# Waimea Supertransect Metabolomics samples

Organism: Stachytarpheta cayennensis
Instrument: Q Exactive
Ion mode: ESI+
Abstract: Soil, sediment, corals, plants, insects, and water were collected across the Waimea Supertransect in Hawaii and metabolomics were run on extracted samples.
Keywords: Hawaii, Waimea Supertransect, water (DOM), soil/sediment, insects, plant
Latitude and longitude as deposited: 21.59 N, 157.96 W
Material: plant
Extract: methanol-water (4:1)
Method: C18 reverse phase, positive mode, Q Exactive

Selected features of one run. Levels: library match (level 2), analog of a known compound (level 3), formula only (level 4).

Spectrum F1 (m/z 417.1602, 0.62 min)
75.045 30 C3H7O2+
85.029 100 C4H5O2+
91.039 72 C3H7O3+
93.055 78 C3H9O3+
97.029 57 C5H5O2+
99.044 7 C5H7O2+
115.039 5 C5H7O3+
124.039 6
127.039 49 C6H7O3+
145.049 69 C6H9O4+
162.112 9
163.060 55 C6H11O5+
Call: Ion C15H29O13+, likely [M+H]+ of C15H28O13; structure open. Estimated probability 0.98.

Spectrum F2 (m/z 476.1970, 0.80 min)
85.029 37 C4H5O2+
97.029 10 C5H5O2+
99.044 36 C5H7O2+
117.055 100 C5H9O3+
127.039 16 C6H7O3+
145.049 21 C6H9O4+
261.097 4 C11H17O7+
279.107 6 C11H19O8+
Call: Ion C17H34NO14+, likely [M+NH4]+ of C17H30O14; structure open. Estimated probability 0.99.

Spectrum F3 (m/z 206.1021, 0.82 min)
76.076 14 C3H10NO+
82.066 5 C5H8N+
83.050 14 C5H7O+
85.029 8
98.060 7 C5H8NO+
100.076 24 C5H10NO+
101.060 16 C5H9O2+
129.055 5 C6H9O3+ (C2H7NO2 lost)
142.086 70 C7H12NO2+ (CH2O2 + H2O lost)
146.081 100 C6H12NO3+ (C2H4O2 lost)
160.042 9
160.097 10 C7H14NO3+ (CH2O2 lost)
188.092 31 C8H14NO4+ (H2O lost)
206.101 5 precursor
Call: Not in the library, but it fragments like Alaremycin 2 (CC(=O)NC(C)C(=O)CCC(=O)O) offset by +18.0106 = +H2O. That gives C8H16NO5+. The formula is firmer than the structure.

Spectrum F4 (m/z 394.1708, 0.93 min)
85.029 6 C4H5O2+
109.065 6 C7H9O+
119.049 11 C8H7O+
133.028 5 C8H5O2+
137.060 100 C8H9O2+
147.044 54 C9H7O2+
165.055 28 C9H9O3+
179.070 63 C10H11O3+
197.081 70 C10H13O4+
Call: Ion C16H28NO10+, likely [M+NH4]+ of C16H24O10; structure open. Estimated probability 0.97.
Candidates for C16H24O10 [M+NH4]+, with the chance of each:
  Guaiacylglycerol 2-glucoside, COc1cc(C(O)C(CO)OC2OC(CO)C(O)C(O)C2O)ccc1O, p=0.06
  COc1cc(C(O)C(O)CO)ccc1OC1OC(CO)C(O)C(O)C1O, p=0.06
  none of these, p=0.88

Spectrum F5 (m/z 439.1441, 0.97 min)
81.034 10 C5H5O+
85.029 100 C4H5O2+
97.029 54 C5H5O2+
99.044 14 C5H7O2+
103.039 39 C4H7O3+
109.029 14 C6H5O2+
115.039 31 C5H7O3+
127.039 60 C6H7O3+
145.049 25 C6H9O4+
157.049 10 C7H9O4+
163.060 15 C6H11O5+
173.044 4 C7H9O5+
175.060 13 C7H11O5+
241.071 4 C11H13O6+
277.092 9 C11H17O8+
439.140 4 precursor
Call: Tentative composition C17H27O13+. Estimated probability 0.58.

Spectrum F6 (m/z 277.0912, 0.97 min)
85.029 100 C4H5O2+
97.029 39 C5H5O2+
99.044 11 C5H7O2+
103.039 47 C4H7O3+
109.029 5 C6H5O2+
115.039 30 C5H7O3+
127.039 37 C6H7O3+
145.049 6 C6H9O4+
175.060 8 C7H11O5+
Call: Tentative composition C11H17O8+. Estimated probability 0.66.

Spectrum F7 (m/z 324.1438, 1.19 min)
87.044 18 C4H7O2+
106.024 2
146.060 2 C9H8NO+
164.799 2
174.055 7 C10H8NO2+
188.070 9 C11H10NO2+
206.081 24 C11H12NO3+
220.096 8 C12H14NO3+
228.178 2
238.107 31 C12H16NO4+ (C4H6O2 lost)
278.821 2
292.118 4 C15H18NO5+ (CH4O lost)
309.750 4
324.144 100 precursor
Call: Tentative composition C16H22NO6+. Estimated probability 0.82.

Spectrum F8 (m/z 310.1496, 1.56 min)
85.065 5 C5H9O+
113.060 100 C6H9O2+
131.070 17 C6H11O3+
278.102 4
Call: Ion C12H24NO8+, likely [M+NH4]+ of C12H20O8; structure open. Estimated probability 0.99.

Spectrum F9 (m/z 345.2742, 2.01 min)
212.201 11 C13H26NO+
266.248 36 C17H32NO+ (CH5NO3 lost)
268.227 14 C16H30NO2+ (C2H7NO2 lost)
274.200 23
328.248 100 C18H34NO4+ (NH3 lost)
345.274 42 precursor
Call: The ion is C18H37N2O4+. Estimated probability 0.99.

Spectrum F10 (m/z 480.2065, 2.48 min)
75.045 7 C3H7O2+
83.050 12 C5H7O+
85.029 100 C4H5O2+
97.029 9 C5H5O2+
111.044 9 C6H7O2+
127.039 10 C6H7O3+
129.055 46 C6H9O3+
137.059 36 C8H9O2+
145.049 5 C6H9O4+
147.065 13 C6H11O4+
149.060 5
151.075 6
165.054 4
167.070 7 C9H11O3+
179.070 13 C10H11O3+
203.070 5 C12H11O3+
221.081 6 C12H13O4+
247.096 17
Call: [M+NH4]+ of Verbasoside (C20H30O12); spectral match. CC1OC(OC2C(O)C(CO)OC(OCCc3ccc(O)c(O)c3)C2O)C(O)C(O)C1O A positional isomer or stereoisomer could give the same spectrum.

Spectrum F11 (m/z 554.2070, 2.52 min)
75.965 5
85.029 63 C4H5O2+
89.060 5 C4H9O2+
97.029 29 C5H5O2+
127.039 23 C6H7O3+
135.044 12 C8H7O2+
145.049 42 C6H9O4+
149.060 22 C9H9O2+
153.055 18 C8H9O3+
167.070 100 C9H11O3+
192.782 5
195.065 46 C10H11O4+
213.076 21 C10H13O5+
218.985 6
279.087 7 C14H15O6+
288.026 5
351.107 6
351.157 5
372.699 6
547.171 6
Call: Ion C22H36NO15+, likely [M+NH4]+ of C22H32O15; structure open. Estimated probability 0.98.

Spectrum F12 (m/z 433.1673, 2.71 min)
98.976 2
191.031 34
219.018 2
225.078 1
245.065 2 C10H13O7+
247.059 2
249.080 2
265.068 12
267.090 2
363.089 4 C12H20NaO11+ (C5H10 lost)
365.106 2 C12H22NaO11+ (C5H8 lost)
387.132 3
433.168 100 precursor
Call: Ion C17H30NaO11+, likely [M+Na]+ of C17H30O11; structure open. This ion alone may not settle the call. Estimated probability 0.92.

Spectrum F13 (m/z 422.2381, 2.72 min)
81.070 20 C6H9+
85.029 16 C4H5O2+
93.070 13 C7H9+
95.086 33 C7H11+
99.044 43 C5H7O2+
105.070 21 C8H9+
107.086 26 C8H11+
109.065 13 C7H9O+
109.101 54 C8H13+
111.081 12 C7H11O+
119.086 25 C9H11+
121.101 53 C9H13+
123.080 54 C8H11O+
123.117 15 C9H15+
133.102 8 C10H13+
135.117 17 C10H15+
137.096 98 C9H13O+
137.132 15 C10H17+
145.101 10 C11H13+
147.117 47 C11H15+
149.096 27 C10H13O+
151.075 48 C9H11O2+
151.112 22 C10H15O+
153.091 13 C9H13O2+
155.106 19 C9H15O2+
161.132 61 C12H17+
163.112 38 C11H15O+
165.127 34 C11H17O+
171.117 12 C13H15+
177.127 11 C12H17O+
179.143 20 C12H19O+
181.122 8 C11H17O2+
189.127 47 C13H17O+
195.137 16 C12H19O2+
207.138 94 C13H19O2+
225.148 100 C13H21O3+
Call: Ion C19H36NO9+, likely [M+NH4]+ of C19H32O9; structure open. Estimated probability 0.99.

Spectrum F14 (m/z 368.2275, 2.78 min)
81.070 10 C6H9+
93.070 17 C7H9+
95.086 6 C7H11+
107.086 12 C8H11+
135.117 39 C10H15+
153.127 100 C10H17O+
Call: Ion C16H34NO8+, likely [M+NH4]+ of C16H30O8; structure open. Estimated probability 0.95.

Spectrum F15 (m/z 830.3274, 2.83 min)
149.059 5 C9H9O2+
177.054 18 C10H9O3+
195.065 11 C10H11O4+
209.081 100 C11H13O4+
Call: Ion C34H56NO22+, likely [2M+NH4]+ of C17H26O11; structure open. Likely class: Prenol lipids. This ion alone may not settle the call. Estimated probability 0.92.

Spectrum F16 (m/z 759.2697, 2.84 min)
149.060 15 C9H9O2+
159.044 19 C10H7O2+
177.054 41 C10H9O3+
191.070 100 C11H11O3+
195.065 15 C10H11O4+
209.081 45 C11H13O4+
Call: Formula only (level 4): C34H46O19, [M+H]+.

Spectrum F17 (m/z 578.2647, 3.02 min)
81.070 85 C6H9+
83.086 27 C6H11+
85.029 5 C4H5O2+
85.065 5 C5H9O+
95.086 46 C7H11+
111.117 10 C8H15+
137.132 100 C10H17+
141.018 4 C6H5O4+
155.143 14 C10H19O+
159.029 5 C6H7O5+
165.128 10 C11H17O+
295.154 7 C16H23O5+
Call: The ion is C22H44NO16+. This ion alone may not settle the call. Estimated probability 0.91.

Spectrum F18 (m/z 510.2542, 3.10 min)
79.055 9 C6H7+
81.070 40 C6H9+
83.086 10 C6H11+
85.029 40 C4H5O2+
91.055 10 C7H7+
93.070 62 C7H9+
95.050 8 C6H7O+
95.086 23 C7H11+
97.029 24 C5H5O2+
99.081 8 C6H11O+
105.070 11 C8H9+
107.086 95 C8H11+
109.101 84 C8H13+
119.086 7 C9H11+
127.039 20 C6H7O3+
127.112 100 C8H15O+
133.101 8 C10H13+
135.117 66 C10H15+
137.060 13 C8H9O2+
137.132 23 C10H17+
143.034 20 C6H7O4+
145.049 11 C6H9O4+
147.117 7 C11H15+
153.127 11 C10H17O+
163.112 8 C11H15O+
175.111 14 C12H15O+
177.055 9 C10H9O3+
193.122 12 C12H17O2+
209.080 32 C11H13O4+
209.154 9 C13H21O2+
231.138 17 C15H19O2+
249.148 24 C15H21O3+
267.159 9 C15H23O4+
277.143 14 C16H21O4+
295.154 16
313.164 12 C16H25O6+
Call: Ion C22H40NO12+, likely [M+NH4]+ of C22H36O12; structure open. Estimated probability 0.94.
